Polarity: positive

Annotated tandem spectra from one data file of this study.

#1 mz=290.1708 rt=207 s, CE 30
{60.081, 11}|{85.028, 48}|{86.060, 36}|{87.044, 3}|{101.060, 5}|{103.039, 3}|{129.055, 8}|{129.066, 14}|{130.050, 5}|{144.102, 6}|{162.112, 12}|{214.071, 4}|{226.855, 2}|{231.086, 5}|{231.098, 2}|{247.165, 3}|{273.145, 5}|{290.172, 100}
Likely formula C12H23N3O5 ([M+H]+, ion C12H24N3O5+). Confidence 0.91.
Chance of each structure: 0.15 C[N+](C)(C)CC(CC(=O)[O-])OC(=O)CCCNC(N)=O as [M+H]+ (in silico); 0.04 C[N+](C)(C)CC(CC(=O)O)OC(=O)C(N)CCC(N)=O as [M+H]+; 0.81 not listed
Peak assignments: 60.081 C3H10N+; 85.028 C4H5O2+; 86.060 C4H8NO+; 87.044 C4H7O2+; 101.060 C5H9O2+ (loss of C7H15N3O3); 103.039 C4H7O3+ (loss of C8H17N3O2); 129.055 C6H9O3+ (loss of C6H15N3O2); 129.066 C5H9N2O2+ (loss of C7H15NO3); 130.050 C5H8NO3+ (loss of C7H16N2O2); 144.102 C7H14NO2+ (loss of C5H10N2O3); 162.112 C7H16NO3+ (loss of C5H8N2O2); 231.098 C9H15N2O5+ (loss of C3H9N); 247.165 C11H23N2O4+ (loss of HNCO); 273.145 C12H21N2O5+ (loss of NH3); 290.172 precursor

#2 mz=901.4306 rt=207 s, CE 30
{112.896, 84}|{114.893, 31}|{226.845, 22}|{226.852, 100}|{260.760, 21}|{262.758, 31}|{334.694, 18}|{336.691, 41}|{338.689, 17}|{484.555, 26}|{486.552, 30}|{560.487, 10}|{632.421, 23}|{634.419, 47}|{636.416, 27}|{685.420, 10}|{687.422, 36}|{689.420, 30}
Unknown.

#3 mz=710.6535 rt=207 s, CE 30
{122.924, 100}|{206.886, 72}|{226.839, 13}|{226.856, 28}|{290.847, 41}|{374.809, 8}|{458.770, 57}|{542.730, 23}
No annotation.

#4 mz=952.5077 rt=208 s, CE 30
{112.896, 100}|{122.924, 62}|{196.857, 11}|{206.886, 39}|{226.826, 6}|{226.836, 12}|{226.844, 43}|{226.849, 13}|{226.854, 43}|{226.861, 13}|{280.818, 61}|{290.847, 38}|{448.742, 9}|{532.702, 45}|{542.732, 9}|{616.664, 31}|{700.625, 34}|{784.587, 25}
No annotation.

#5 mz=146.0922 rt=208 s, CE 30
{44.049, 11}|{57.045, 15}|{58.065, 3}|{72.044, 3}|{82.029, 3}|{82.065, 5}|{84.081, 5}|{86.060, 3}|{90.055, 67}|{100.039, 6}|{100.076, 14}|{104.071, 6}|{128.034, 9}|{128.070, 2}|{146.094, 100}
Likely formula C5H11N3O2 ([M+H]+, ion C5H12N3O2+). Likely class: Carboxylic acids and derivatives. Confidence 0.96.
Chance of each structure for C5H11N3O2 [M+H]+: 0.19 2-[methyl-(N'-methylcarbamimidoyl)amino]acetic acid, CN=C(N)N(C)CC(=O)O; 0.10 2-[(N'-methylcarbamimidoyl)amino]propanoic acid, CN=C(N)NC(C)C(=O)O; 0.71 not listed
Peak assignments: 44.049 C2H6N+ (loss of C3H6N2O2); 57.045 C2H5N2+ (loss of C3H7NO2); 58.065 C3H8N+ (loss of C2H4N2O2); 72.044 C3H6NO+ (loss of C2H6N2O); 82.029 C4H4NO+ (loss of CH8N2O); 86.060 C4H8NO+ (loss of CH4N2O); 90.055 C3H8NO2+ (loss of C2H4N2); 100.039 C4H6NO2+ (loss of CH6N2); 104.071 C4H10NO2+ (loss of CH2N2); 146.094 precursor

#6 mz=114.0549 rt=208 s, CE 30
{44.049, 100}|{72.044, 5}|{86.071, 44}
Ion formula C5H8NO2+; adduct and structure open. Likely class: Carboxylic acids and derivatives. Possibly formed in the source. Confidence 1.00.
Peak assignments: 44.049 C2H6N+ (loss of C3H2O2); 72.044 C3H6NO+ (loss of C2H2O)

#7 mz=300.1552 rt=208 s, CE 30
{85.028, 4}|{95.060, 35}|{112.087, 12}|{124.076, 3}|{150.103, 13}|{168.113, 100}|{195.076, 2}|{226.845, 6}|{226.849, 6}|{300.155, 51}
Likely formula C13H21N3O5 ([M+H]+, ion C13H22N3O5+). Confidence 0.91.
Chance of each structure for C13H21N3O5 [M+H]+: 0.35 CCC(=O)NCCc1cn(C2OC(CO)C(O)C2O)cn1; 0.65 not listed
Peak assignments: 95.060 C5H7N2+; 112.087 C5H10N3+ (loss of C8H12O5); 150.103 C8H12N3+ (loss of C5H10O5); 168.113 C8H14N3O+ (loss of C5H8O4); 300.155 precursor

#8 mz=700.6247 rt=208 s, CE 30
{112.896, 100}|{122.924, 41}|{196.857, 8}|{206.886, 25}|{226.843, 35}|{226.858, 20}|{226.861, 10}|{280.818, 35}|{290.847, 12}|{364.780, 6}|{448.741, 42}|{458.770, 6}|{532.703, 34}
Unassigned.
